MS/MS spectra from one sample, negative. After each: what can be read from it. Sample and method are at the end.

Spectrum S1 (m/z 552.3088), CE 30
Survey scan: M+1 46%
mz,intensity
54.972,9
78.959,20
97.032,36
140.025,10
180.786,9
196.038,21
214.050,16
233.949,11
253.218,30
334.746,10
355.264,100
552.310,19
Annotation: [M-H]- of LPE 24:6, C29H48NO7P (rule-based lipid annotation). tR 591 s.
Fragment ions: 78.959 = O3P-; 196.038 = C5H11NO5P-; 253.218 = C16H29O2-; 552.310 = precursor

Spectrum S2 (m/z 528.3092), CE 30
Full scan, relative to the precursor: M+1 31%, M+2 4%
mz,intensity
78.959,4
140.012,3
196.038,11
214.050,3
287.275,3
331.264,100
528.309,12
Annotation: Lipid: LPE 22:4 (C27H48NO7P, [M-H]-). tR 595 s.
Fragment ions: 78.959 = O3P-; 196.038 = C5H11NO5P-; 331.264 = C22H35O2-; 528.309 = precursor

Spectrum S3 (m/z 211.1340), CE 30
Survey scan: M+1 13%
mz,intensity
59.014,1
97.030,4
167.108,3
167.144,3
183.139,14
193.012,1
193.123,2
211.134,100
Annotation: Composition C12H19O3-; not identified further. tR 598 s.
Fragment ions: 59.014 = C2H3O2-; 97.030 = C5H5O2-; 167.108 = C10H15O2- (loss of C2H4O); 167.144 = C11H19O- (loss of CO2); 183.139 = C11H19O2- (loss of CO); 193.123 = C12H17O2- (loss of H2O); 211.134 = precursor

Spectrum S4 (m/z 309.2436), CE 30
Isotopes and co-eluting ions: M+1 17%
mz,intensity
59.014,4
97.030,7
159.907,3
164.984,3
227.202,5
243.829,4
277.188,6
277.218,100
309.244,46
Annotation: Composition C19H33O3-; not identified further. tR 605 s.
Chance of each structure for C19H34O3 [M-H]-: 2-methoxyoctadeca-9,12-dienoic acid, CCCCCC=CCC=CCCCCCCC(OC)C(=O)O 0.09; 13-methoxyoctadeca-9,11-dienoic acid, CCCCCC(C=CC=CCCCCCCCC(=O)O)OC 0.04; not listed 0.87
Fragment ions: 59.014 = C2H3O2-; 97.030 = C5H5O2-; 227.202 = C14H27O2- (loss of C5H6O); 277.218 = C18H29O2- (loss of CH4O); 309.244 = precursor

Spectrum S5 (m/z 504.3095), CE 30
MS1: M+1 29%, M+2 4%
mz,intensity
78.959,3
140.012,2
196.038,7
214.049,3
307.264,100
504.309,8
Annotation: Fragments are those of a lysophosphatidylethanolamine. Mass fits LPE 20:2, C25H48NO7P, as [M-H]-. Double-bond position and branching are not determined. tR 606 s.
Fragment ions: 196.038 = C5H11NO5P-; 307.264 = C20H35O2-; 504.309 = precursor

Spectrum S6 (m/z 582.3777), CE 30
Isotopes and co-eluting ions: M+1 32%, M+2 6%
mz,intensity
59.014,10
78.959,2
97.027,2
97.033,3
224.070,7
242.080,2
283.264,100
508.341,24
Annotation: C26H54NO7P, seen as [M+CH3COO]-: LPC 18:0. Branching and the place of the chain on the backbone are not determined. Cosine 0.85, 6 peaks. tR 617 s.
Fragment ions: 78.959 = O3P-; 224.070 = C7H15NO5P-; 242.080 = C7H17NO6P-; 283.264 = C18H35O2-; 508.341 = C25H51NO7P- (loss of C3H6O2)

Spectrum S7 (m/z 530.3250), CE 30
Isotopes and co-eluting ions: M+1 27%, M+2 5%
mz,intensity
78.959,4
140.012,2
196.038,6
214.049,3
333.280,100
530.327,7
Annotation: LPE 22:3, C27H50NO7P, [M-H]-; lysophosphatidylethanolamine by its class-specific fragments. tR 625 s.
Fragment ions: 196.038 = C5H11NO5P-; 333.280 = C22H37O2-; 530.327 = precursor

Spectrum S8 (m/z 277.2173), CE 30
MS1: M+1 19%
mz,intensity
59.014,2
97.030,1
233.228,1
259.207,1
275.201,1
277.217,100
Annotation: Composition C18H29O2-; not identified further. Class: Fatty Acyls. tR 639 s.
Fragment ions: 59.014 = C2H3O2-; 97.030 = C5H5O2-; 233.228 = C17H29- (loss of CO2); 259.207 = C18H27O- (loss of H2O); 277.217 = precursor

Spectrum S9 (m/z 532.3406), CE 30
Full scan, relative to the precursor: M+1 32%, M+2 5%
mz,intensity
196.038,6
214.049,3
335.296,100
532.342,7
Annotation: Level 3: LPE 22:2 | C27H52NO7P | [M-H]-. tR 650 s.
Fragment ions: 196.038 = C5H11NO5P-; 335.296 = C22H39O2-; 532.342 = precursor

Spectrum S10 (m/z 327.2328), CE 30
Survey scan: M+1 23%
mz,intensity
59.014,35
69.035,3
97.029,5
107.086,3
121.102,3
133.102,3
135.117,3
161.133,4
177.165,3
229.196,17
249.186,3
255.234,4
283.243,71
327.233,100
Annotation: [M-H]- of C22H32O2. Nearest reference: FA 22:6; the fit is partial. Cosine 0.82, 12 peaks. tR 666 s.
Fragment ions: 59.014 = C2H3O2-; 69.035 = C4H5O-; 107.086 = C8H11-; 121.102 = C9H13-; 133.102 = C10H13-; 135.117 = C10H15-; 161.133 = C12H17-; 177.165 = C13H21-; 229.196 = C17H25- (loss of C5H6O2); 249.186 = C16H25O2- (loss of C6H6); 283.243 = C21H31- (loss of CO2); 327.233 = precursor

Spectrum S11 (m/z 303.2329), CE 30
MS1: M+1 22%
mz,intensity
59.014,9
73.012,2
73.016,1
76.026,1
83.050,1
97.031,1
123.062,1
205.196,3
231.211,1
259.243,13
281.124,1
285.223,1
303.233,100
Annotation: Composition C20H31O2-; not identified further. Class: Fatty Acyls. tR 667 s.
Fragment ions: 59.014 = C2H3O2-; 83.050 = C5H7O-; 205.196 = C15H25- (loss of C5H6O2); 231.211 = C17H27- (loss of C3H4O2); 259.243 = C19H31- (loss of CO2); 285.223 = C20H29O- (loss of H2O); 303.233 = precursor

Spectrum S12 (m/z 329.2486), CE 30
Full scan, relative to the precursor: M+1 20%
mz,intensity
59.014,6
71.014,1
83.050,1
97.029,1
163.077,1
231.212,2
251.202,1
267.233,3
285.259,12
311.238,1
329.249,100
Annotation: Composition C22H33O2-; not identified further. Class: Fatty Acyls. tR 672 s.
Fragment ions: 59.014 = C2H3O2-; 71.014 = C3H3O2-; 83.050 = C5H7O-; 97.029 = C5H5O2-; 163.077 = C10H11O2-; 231.212 = C17H27- (loss of C5H6O2); 251.202 = C16H27O2- (loss of C6H6); 285.259 = C21H33- (loss of CO2); 311.238 = C22H31O- (loss of H2O); 329.249 = precursor

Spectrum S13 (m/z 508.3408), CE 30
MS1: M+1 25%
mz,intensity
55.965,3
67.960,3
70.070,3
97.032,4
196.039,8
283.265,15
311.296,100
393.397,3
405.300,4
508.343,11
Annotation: LPE 20:0, C25H52NO7P, [M-H]-; lysophosphatidylethanolamine by its class-specific fragments. tR 677 s.
Fragment ions: 283.265 = C18H35O2-; 311.296 = C20H39O2-; 508.343 = precursor

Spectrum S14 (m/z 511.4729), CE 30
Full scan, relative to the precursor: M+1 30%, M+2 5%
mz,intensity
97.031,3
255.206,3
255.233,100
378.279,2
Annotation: Composition C32H63O4-; not identified further. tR 681 s.
Fragment ions: 255.233 = C16H31O2-

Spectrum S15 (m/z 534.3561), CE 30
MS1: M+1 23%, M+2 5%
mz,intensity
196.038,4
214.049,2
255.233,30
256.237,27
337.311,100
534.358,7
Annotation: Level 3: LPE 22:1 | C27H54NO7P | [M-H]-. tR 682 s.
Fragment ions: 255.233 = C16H31O2-; 337.311 = C22H41O2-; 534.358 = precursor

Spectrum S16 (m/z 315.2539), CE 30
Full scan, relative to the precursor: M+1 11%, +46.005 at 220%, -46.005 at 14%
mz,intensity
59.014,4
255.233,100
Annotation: Composition C18H35O4-; not identified further. tR 683 s.
Fragment ions: 255.233 = C16H31O2- (loss of C2H4O2)

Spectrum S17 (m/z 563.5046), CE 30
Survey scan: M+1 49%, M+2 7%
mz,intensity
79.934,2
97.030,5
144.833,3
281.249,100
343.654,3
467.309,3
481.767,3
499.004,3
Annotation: Composition C36H67O4-; not identified further. tR 695 s.
Fragment ions: 97.030 = C5H5O2-; 281.249 = C18H33O2-

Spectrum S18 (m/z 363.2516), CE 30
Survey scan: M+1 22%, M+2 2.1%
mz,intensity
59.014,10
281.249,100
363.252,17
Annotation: Composition C20H36NaO4-; not identified further. This ion alone may not settle the call. tR 704 s.
Fragment ions: 59.014 = C2H3O2-; 281.249 = C18H33O2- (loss of C2H3NaO2); 363.252 = precursor

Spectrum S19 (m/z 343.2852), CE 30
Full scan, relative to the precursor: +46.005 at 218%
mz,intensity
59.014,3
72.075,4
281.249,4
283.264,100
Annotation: Composition C20H39O4-; not identified further. tR 732 s.
Fragment ions: 283.264 = C18H35O2- (loss of C2H4O2)

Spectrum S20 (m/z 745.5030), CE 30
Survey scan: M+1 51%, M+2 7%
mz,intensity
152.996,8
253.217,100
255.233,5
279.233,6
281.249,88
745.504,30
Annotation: Head-group and chain ions give phosphatidylglycerol (or its isomer BMP): PG 16:1_18:1, C40H75O10P, [M-H]-. tR 732 s.
Fragment ions: 152.996 = C3H6O5P-; 253.217 = C16H29O2-; 255.233 = C16H31O2-; 279.233 = C18H31O2-; 281.249 = C18H33O2-; 745.504 = precursor

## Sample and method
Source: Mus musculus
Instrument: Thermo Q Exactive Plus Orbitrap
This injection: method: negative ionization, reversed phase lipidomics; time: 48 hours after transfection; material: Neuro2A cells; strain: N2A Piezo1 knockout cell line; chromatography: Reversed phase; Agilent InfinityLab Poroshell 120 EC-C18 (100 x 3mm,2.7um)
Study: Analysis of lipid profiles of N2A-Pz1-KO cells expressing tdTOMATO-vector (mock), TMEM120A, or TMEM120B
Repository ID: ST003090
